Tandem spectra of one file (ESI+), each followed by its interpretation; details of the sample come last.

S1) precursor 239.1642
79.0546(0.189) [C6H7+], 81.0702(0.510) [C6H9+], 83.0858(0.276) [C6H11+],
89.0599(0.118), 91.0543(0.307) [C7H7+], 93.0700(0.472) [C7H9+],
95.0857(0.767) [C7H11+], 97.0650(0.195) [C6H9O+], 97.1014(0.143) [C7H13+],
105.0337(0.250), 105.0700(0.252) [C8H9+], 107.0858(0.238) [C8H11+],
109.0651(0.054) [C7H9O+], 109.1014(0.566) [C8H13+], 111.0805(0.151) [C7H11O+],
119.0857(0.905) [C9H11+], 121.1014(0.304) [C9H13+], 123.0805(0.368) [C8H11O+],
131.0858(0.056) [C10H11+], 133.0857(0.063), 133.1012(0.496) [C10H13+],
135.1169(0.125) [C10H15+], 137.0963(0.490) [C9H13O+], 143.0858(0.060) [C11H11+ (C3H12O3 lost)],
147.1169(0.280) [C11H15+ (C3H8O3 lost)], 149.1329(0.163) [C11H17+ (C3H6O3 lost)], 151.1120(0.108) [C10H15O+ (C4H8O2 lost)],
151.1486(0.171), 161.1327(0.141) [C12H17+ (C2H6O3 lost)], 163.0757(0.246),
175.1124(0.065), 175.1484(1.000) [C13H19+ (CH2O2 + H2O lost)], 185.1333(0.275) [C14H17+ (3 H2O lost)],
193.1589(0.319) [C13H21O+ (CH2O2 lost)], 203.1435(0.295) [C14H19O+ (2 H2O lost)], 221.1537(0.312) [C14H21O2+ (H2O lost)]
Interpretation: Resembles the [M+H-H2O]+ spectrum of Brassylic acid (O=C(O)CCCCCCCCCCCC(=O)O, m/z 227.1642); the precursor differs by +C. That gives C14H23O3+. The formula is firmer than the structure. tR 520 s.

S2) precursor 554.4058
81.0701(0.008), 93.0700(0.008), 95.0856(0.042) [C7H11+],
102.0551(0.012) [C4H8NO2+], 105.0700(0.012) [C8H9+], 107.0858(0.030) [C8H11+],
110.0967(0.015) [C7H12N+], 113.0963(0.010) [C7H13O+], 119.0854(0.021) [C9H11+],
121.1013(0.016) [C9H13+], 124.1119(0.008), 133.1016(0.028) [C10H13+],
136.1120(0.008), 138.0918(0.029) [C8H12NO+], 147.1169(0.016) [C11H15+],
156.1022(0.109) [C8H14NO2+], 159.1171(0.013) [C12H15+], 175.1487(0.014) [C13H19+],
198.1503(0.008), 210.1493(0.015) [C12H20NO2+], 210.1848(0.012) [C13H24NO+],
220.1702(0.014) [C14H22NO+], 238.1796(0.078) [C14H24NO2+], 266.2103(0.013),
284.2223(0.027) [C16H30NO3+], 294.2067(0.057) [C17H28NO3+], 312.2166(0.127) [C17H30NO4+],
426.3362(0.025) [C28H44NO2+], 444.3476(0.078) [C28H46NO3+], 458.9594(0.008),
462.3578(0.072) [C28H48NO4+ (C3H8O3 lost)], 480.3688(0.059) [C28H50NO5+ (C3H6O2 lost)], 500.3747(0.058) [C31H50NO4+ (3 H2O lost)],
518.3845(0.166) [C31H52NO5+ (2 H2O lost)], 536.3947(0.221) [C31H54NO6+ (H2O lost)], 554.4058(1.000) [C31H56NO7+ precursor]
Interpretation: Likely formula C31H55NO7 ([M+H]+, ion C31H56NO7+). tR 498 s.

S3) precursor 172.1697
116.1071(0.150) [C6H14NO+ (C4H8 lost)], 130.1592(0.157) [C8H20N+ (C2H2O lost)], 130.9668(0.011),
148.9771(0.023), 172.1698(1.000) [C10H22NO+ precursor]
Interpretation: Likely formula C10H21NO ([M+H]+, ion C10H22NO+). Class: Carboxylic acids and derivatives. tR 503 s.
Possible structures for C10H21NO [M+H]+ (probability): N,N-Dibutylacetamide, CCCCN(CCCC)C(C)=O 17%; none of these 83%

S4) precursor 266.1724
87.0442(0.242) [C4H7O2+], 100.0758(0.372) [C5H10NO+], 101.0792(0.081),
146.1272(0.039), 155.9252(0.039), 266.1721(1.000) [C13H25NNaO3+ precursor]
Interpretation: The ion is C13H25NNaO3+. This ion alone may not settle the call. tR 524 s.

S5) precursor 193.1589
79.0543(0.049) [C6H7+], 81.0703(0.206) [C6H9+], 91.0190(0.038),
91.0544(0.044) [C7H7+], 93.0700(0.225) [C7H9+], 95.0858(0.262) [C7H11+ (C6H10O lost)],
105.0700(0.200) [C8H9+ (C5H12O lost)], 107.0855(0.162) [C8H11+ (C5H10O lost)], 107.9603(0.048),
109.0652(0.050) [C7H9O+ (C6H12 lost)], 109.1016(0.240) [C8H13+ (C5H8O lost)], 117.0907(0.046),
119.0856(0.278) [C9H11+ (C4H10O lost)], 121.1014(0.068) [C9H13+ (C4H8O lost)], 123.1175(0.052) [C9H15+ (C4H6O lost)],
133.1016(0.382) [C10H13+ (C3H8O lost)], 135.1171(0.175) [C10H15+ (C3H6O lost)], 137.0960(0.061) [C9H13O+ (C4H8 lost)],
147.1169(0.192) [C11H15+ (C2H6O lost)], 149.1330(0.152) [C11H17+ (C2H4O lost)], 152.0169(0.092),
175.0750(0.059), 175.1484(0.839) [C13H19+ (H2O lost)], 193.1590(1.000) [C13H21O+ precursor]
Interpretation: The ion is C13H21O+. tR 497 s.

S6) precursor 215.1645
79.0545(0.058) [C6H7+], 81.0702(0.392) [C6H9+], 83.0858(0.311) [C6H11+],
85.0649(0.053) [C5H9O+], 87.0806(0.074) [C5H11O+], 91.0545(0.032) [C7H7+],
93.0701(0.107) [C7H9+], 95.0857(1.000) [C7H11+], 97.0651(0.071) [C6H9O+],
97.1014(0.089) [C7H13+], 99.0807(0.036) [C6H11O+], 105.0699(0.077) [C8H9+],
109.1014(0.331) [C8H13+], 111.0805(0.012) [C7H11O+], 111.1171(0.047) [C8H15+],
113.0961(0.017) [C7H13O+], 119.0859(0.070) [C9H11+ (C3H12O3 lost)], 121.1014(0.284) [C9H13+ (C3H10O3 lost)],
133.1015(0.078) [C10H13+ (C2H10O3 lost)], 135.1167(0.041) [C10H15+ (C2H8O3 lost)], 137.1327(0.021) [C10H17+ (C2H6O3 lost)],
151.1484(0.367), 161.1327(0.260) [C12H17+ (3 H2O lost)], 169.1589(0.066),
179.1437(0.025) [C12H19O+ (2 H2O lost)], 197.1539(0.049), 215.1646(0.682) [C12H23O3+ precursor]
Interpretation: Level 3: related to the [M+H]+ ion of 3-Hydroxydecanoic acid, CCCCCCCC(O)CC(=O)O, with +C2H2 (+26.0157 Da). So [M+H]+ of C12H22O3. The link is tentative. tR 496 s.

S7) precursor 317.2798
83.0493(0.019), 88.0396(0.121) [C3H6NO2+], 88.0759(0.069) [C4H10NO+],
95.0853(0.018), 101.0599(0.089) [C5H9O2+], 102.0915(0.087) [C5H12NO+],
107.0857(0.021), 109.1012(0.010), 111.0442(0.133) [C6H7O2+],
129.0550(0.109) [C6H9O3+], 135.1171(0.065) [C10H15+], 147.0655(0.060),
153.1276(0.090) [C10H17O+], 161.1324(0.010), 171.1381(0.057) [C10H19O2+],
187.1137(0.011), 211.1128(0.014), 230.2482(0.178) [C14H32NO+ (C3H5NO2 lost)],
253.1608(0.010), 256.2635(1.000) [C16H34NO+ (CH3NO2 lost)], 257.1541(0.012),
271.1694(0.016), 281.1512(0.014), 299.1625(0.021),
317.2801(0.707) [C17H37N2O3+ precursor]
Interpretation: The ion is C17H37N2O3+. tR 516 s.
Possible structures for C17H36N2O3 [M+H]+ (probability): CCCCCCCCCCCCN(CCO)CCOC(N)=O (in silico) 11%; none of these 89%

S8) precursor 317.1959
79.0546(0.013), 81.0702(0.057) [C6H9+], 83.0494(0.146) [C5H7O+],
83.0858(0.021), 93.0700(0.086) [C7H9+], 95.0857(0.081) [C7H11+],
97.0650(0.109) [C6H9O+], 101.0599(0.761) [C5H9O2+], 107.0857(0.081) [C8H11+],
109.1013(0.047) [C8H13+], 111.0443(1.000) [C6H7O2+], 111.0806(0.022),
111.1169(0.037), 129.0548(0.708) [C6H9O3+], 133.1014(0.015),
135.1171(0.428) [C10H15+], 143.0852(0.011), 147.0654(0.371) [C6H11O4+],
148.8985(0.011), 153.1277(0.655) [C10H17O+], 171.1382(0.441) [C10H19O2+],
235.1698(0.012), 256.2639(0.022), 263.1636(0.016),
271.1712(0.016), 281.1740(0.205), 299.1305(0.015),
299.1867(0.063) [C16H27O5+ (H2O lost)]
Interpretation: The ion is C16H29O6+. tR 513 s.

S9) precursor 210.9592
80.9482(0.008), 81.0703(0.009), 93.0699(0.005),
95.0858(0.023), 97.1010(0.005), 105.0337(0.030),
109.1011(0.010), 121.1016(0.005), 123.1169(0.008),
128.9514(0.007), 133.1011(0.009), 135.1169(0.005),
147.9717(0.022) [C5H4Cl2N+ (CH2ClN lost)], 149.0602(0.033), 151.1120(0.148),
165.0931(0.007), 165.1278(0.023), 174.9827(0.231) [C6H5Cl2N2+ (HCl lost)],
175.1485(0.007), 175.9903(0.065) [C6H6Cl2N2+•], 193.1054(0.006),
193.1215(0.007), 193.1593(0.010), 210.9594(1.000) [C6H6Cl3N2+ precursor]
Interpretation: Likely formula C6H5Cl3N2 ([M+H]+, ion C6H6Cl3N2+). tR 524 s.

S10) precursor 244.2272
81.0701(0.549) [C6H9+], 83.0859(0.431) [C6H11+], 85.0652(0.082) [C5H9O+],
95.0857(0.276) [C7H11+], 97.1013(0.541) [C7H13+], 107.0857(0.241) [C8H11+],
111.0798(0.076) [C7H11O+], 121.1015(0.412) [C9H13+], 128.1171(0.064),
163.1485(1.000) [C12H19+ (C2H11NO2 lost)], 181.1588(0.720) [C12H21O+ (C2H9NO lost)], 189.2370(0.071),
198.1855(0.077) [C12H24NO+ (C2H6O lost)], 198.8481(0.062), 209.1543(0.074)
Interpretation: The ion is C14H30NO2+. tR 523 s.

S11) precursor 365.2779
126.0527(0.376) [C4H9NNaO2+], 157.1020(0.005), 240.2324(0.240) [C15H30NO+],
262.2141(0.392) [C15H29NNaO+], 307.2715(0.500) [C17H36N2NaO+ (C2H2O2 lost)], 321.2883(0.009),
329.1761(0.005), 347.1872(0.009), 365.2780(1.000) [C19H38N2NaO3+ precursor]
Interpretation: Lauramidopropyl betaine, CCCCCCCCCCCC(=O)NCCC[N+](C)(C)CC(=O)[O-] or a close isomer (C19H38N2O3, [M+Na]+). Class: Carboxylic acids and derivatives. tR 514 s.
Possible structures for C19H38N2O3 [M+Na]+ (probability): Lauramidopropyl betaine, CCCCCCCCCCCC(=O)NCCC[N+](C)(C)CC(=O)[O-] 94%; none of these 6%

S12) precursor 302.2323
79.0545(0.053) [C6H7+], 81.0702(0.202) [C6H9+], 83.0858(0.047) [C6H11+],
93.0704(0.071) [C7H9+], 95.0857(0.123) [C7H11+], 97.0654(0.032),
97.1012(0.033), 107.0857(0.175) [C8H11+], 109.1014(0.180) [C8H13+],
111.0805(0.048) [C7H11O+], 121.0644(0.030), 121.1013(0.517) [C9H13+],
123.1167(0.145) [C9H15+], 125.0963(0.162) [C8H13O+], 133.1011(0.043) [C10H13+],
135.1170(0.048) [C10H15+], 139.1117(0.207) [C9H15O+], 145.1011(0.036),
147.1171(0.057) [C11H15+], 161.1326(0.046) [C12H17+], 167.1080(0.031),
185.1178(0.050) [C10H17O3+], 186.8715(0.030), 189.1639(0.047) [C14H21+],
203.1280(0.750) [C10H19O4+ (C6H13N lost)], 203.1798(0.514) [C15H23+ (CH9NO4 lost)], 207.1748(0.210) [C14H23O+ (C2H9NO3 lost)],
213.1635(0.047) [C16H21+ (H11NO4 lost)], 221.1909(0.078) [C15H25O+ (CH7NO3 lost)], 231.1742(0.068) [C16H23O+ (H9NO3 lost)],
249.1851(1.000) [C16H25O2+ (2 H2O + NH3 lost)], 267.1951(0.209) [C16H27O3+ (H2O + NH3 lost)]
Interpretation: Likely formula C16H28O4 ([M+NH4]+, ion C16H32NO4+). tR 506 s.

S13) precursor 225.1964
81.0699(0.011), 83.0858(0.043) [C6H11+], 87.9249(0.006),
93.0698(0.009), 95.0858(0.030) [C7H11+], 99.0441(0.009),
100.1122(0.311) [C6H14N+], 101.9500(0.008), 105.0337(0.029) [C7H5O+],
105.0697(0.008), 107.0856(0.011), 109.0643(0.007),
109.1011(0.012), 121.1011(0.012), 124.0876(0.007),
125.0715(0.008), 133.1016(0.009), 139.1122(0.007),
141.1685(0.007), 143.1181(0.043) [C7H15N2O+ (C6H10 lost)], 147.0444(0.010),
147.1178(0.008), 160.9876(0.010), 165.1284(0.010),
167.1072(0.014), 207.1034(0.010), 207.1387(0.014),
225.1966(1.000) [C13H25N2O+ precursor]
Interpretation: Best structure, with high confidence: Dicyclohexylurea, O=C(NC1CCCCC1)NC1CCCCC1 (C13H24N2O, [M+H]+). tR 512 s.
Possible structures for C13H24N2O [M+H]+ (probability): Dicyclohexylurea, O=C(NC1CCCCC1)NC1CCCCC1 92%; none of these 8%

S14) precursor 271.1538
81.0702(0.038), 83.0858(0.038), 85.0651(0.030),
91.0543(0.042) [C7H7+], 93.0699(0.044) [C7H9+], 95.0492(0.033),
95.0859(0.046) [C7H11+], 97.0284(0.084) [C5H5O2+], 97.0650(0.028),
105.0701(0.036), 107.0494(0.175) [C7H7O+], 109.0285(0.291) [C6H5O2+],
109.1014(0.035), 111.0806(0.129) [C7H11O+], 113.0599(0.028),
119.0859(0.032), 133.1016(0.168) [C10H13+], 143.0862(0.036),
145.0652(0.046) [C10H9O+], 147.0809(0.030), 151.1121(0.027),
161.0964(0.330) [C11H13O+], 171.0807(0.200) [C12H11O+], 179.1070(0.036),
183.9830(0.022), 189.0914(0.618) [C12H13O2+ (C2H10O3 lost)], 192.2124(0.018),
207.1017(0.140) [C12H15O3+ (C2H8O2 lost)], 213.1278(0.024), 225.0905(0.034),
225.1125(1.000) [C12H17O4+ (C2H6O lost)], 235.1698(0.073), 253.1797(0.111)
Interpretation: Likely formula C14H22O5 ([M+H]+, ion C14H23O5+). tR 504 s.

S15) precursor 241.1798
81.0702(0.084) [C6H9+], 83.0856(0.021) [C6H11+], 85.0648(0.025),
93.0700(0.065) [C7H9+], 95.0855(0.108) [C7H11+], 97.0650(0.056) [C6H9O+],
99.0805(0.049) [C6H11O+], 105.0702(0.039) [C8H9+], 107.0859(0.086) [C8H11+],
109.1016(0.052) [C8H13+], 111.0808(0.048) [C7H11O+], 113.0962(0.024),
119.0857(0.051) [C9H11+], 121.1015(0.110) [C9H13+], 123.0804(0.019) [C8H11O+],
125.0963(0.023) [C8H13O+], 131.0857(0.061) [C10H11+], 133.1020(0.030),
135.1169(0.061) [C10H15+], 137.1326(0.018) [C10H17+], 145.1013(0.082) [C11H13+ (C3H12O3 lost)],
147.1170(0.290) [C11H15+ (C3H10O3 lost)], 149.0964(0.065), 159.1172(0.018) [C12H15+ (C2H10O3 lost)],
161.1326(0.038) [C12H17+ (C2H8O3 lost)], 163.1119(0.046) [C11H15O+ (C3H10O2 lost)], 163.1484(0.163) [C12H19+ (C2H6O3 lost)],
165.1274(0.042) [C11H17O+ (C3H8O2 lost)], 177.1641(0.262) [C13H21+ (CH2O2 + H2O lost)], 187.1485(0.159) [C14H19+ (3 H2O lost)],
205.1591(0.160) [C14H21O+ (2 H2O lost)], 213.1127(0.075), 223.1343(0.029),
223.1697(1.000) [C14H23O2+ (H2O lost)], 227.1280(0.024), 241.1823(0.076) [C14H25O3+ precursor]
Interpretation: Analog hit: FA 18:2;O | [M+H]+ | delta -56.0626 | -C4H8. Ion C14H25O3+, neutral C14H24O3. Suggests C4H8 fewer (shorter chain). The link is tentative. tR 517 s.

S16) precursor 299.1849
79.0544(0.026), 81.0703(0.088) [C6H9+], 83.0493(0.176) [C5H7O+],
83.0858(0.044) [C6H11+], 93.0700(0.134) [C7H9+], 95.0857(0.107) [C7H11+],
97.0650(0.125) [C6H9O+], 101.0599(0.776) [C5H9O2+], 107.0856(0.115) [C8H11+],
108.9503(0.020), 109.1015(0.123) [C8H13+], 111.0442(1.000) [C6H7O2+],
111.0805(0.044) [C7H11O+], 111.1166(0.024), 129.0546(0.497) [C6H9O3+],
135.1170(0.389) [C10H15+], 147.0654(0.221) [C6H11O4+], 153.1277(0.404) [C10H17O+],
171.1384(0.109) [C10H19O2+], 191.0631(0.027), 225.1272(0.023),
239.1430(0.027), 240.2317(0.034), 281.1729(0.070)
Interpretation: The ion is C16H27O5+. tR 514 s.

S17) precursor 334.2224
78.0888(0.014), 81.0704(0.023), 82.0909(0.015),
83.0494(0.109) [C5H7O+], 83.0856(0.023), 88.0761(0.038),
93.0700(0.065) [C7H9+], 95.0856(0.037), 97.0651(0.074) [C6H9O+],
101.0599(0.584) [C5H9O2+], 107.0855(0.065) [C8H11+], 109.1014(0.019),
111.0442(1.000) [C6H7O2+], 111.0804(0.021), 111.1172(0.029),
129.0547(0.761) [C6H9O3+], 135.1170(0.427) [C10H15+], 147.0654(0.532) [C6H11O4+],
153.1276(0.738) [C10H17O+], 171.1382(0.789) [C10H19O2+], 189.1490(0.022),
204.1595(0.033), 281.1748(0.404) [C16H25O4+ (2 H2O + NH3 lost)], 299.1853(0.394) [C16H27O5+ (H2O + NH3 lost)],
317.1975(0.177) [C16H29O6+ (NH3 lost)]
Interpretation: Likely formula C16H28O6 ([M+NH4]+, ion C16H32NO6+). tR 515 s.
Possible structures for C16H28O6 [M+NH4]+ (probability): O=C(O)CCCCCCCCCOC(=O)CCCCC(=O)O (in silico) 17%; none of these 83%

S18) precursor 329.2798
84.0810(1.000) [C5H10N+], 98.9844(0.133), 107.0857(0.017),
109.1013(0.021), 121.1010(0.018), 129.1018(0.017) [C6H13N2O+],
130.0865(0.146) [C6H12NO2+], 147.1129(0.096) [C6H15N2O2+], 266.2483(0.216) [C17H32NO+ (CH5NO2 lost)],
311.1646(0.032), 329.2806(0.290) [C18H37N2O3+ precursor]
Interpretation: Lauroyl Lysine, C18H36N2O3, [M+H]+, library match (level 2). SMILES CCCCCCCCCCCC(=O)NCCCCC(N)C(=O)O Branching and double-bond position are not determined by this spectrum. tR 509 s.

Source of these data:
Source given for the study: environmental samples
Acquired on: Q-Exactive
Preparation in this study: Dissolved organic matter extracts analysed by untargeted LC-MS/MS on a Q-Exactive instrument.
Method: Q-Exactive LC-MS/MS
Material: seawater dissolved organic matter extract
Project: DOM Scripps Pier - 02162016
Tags: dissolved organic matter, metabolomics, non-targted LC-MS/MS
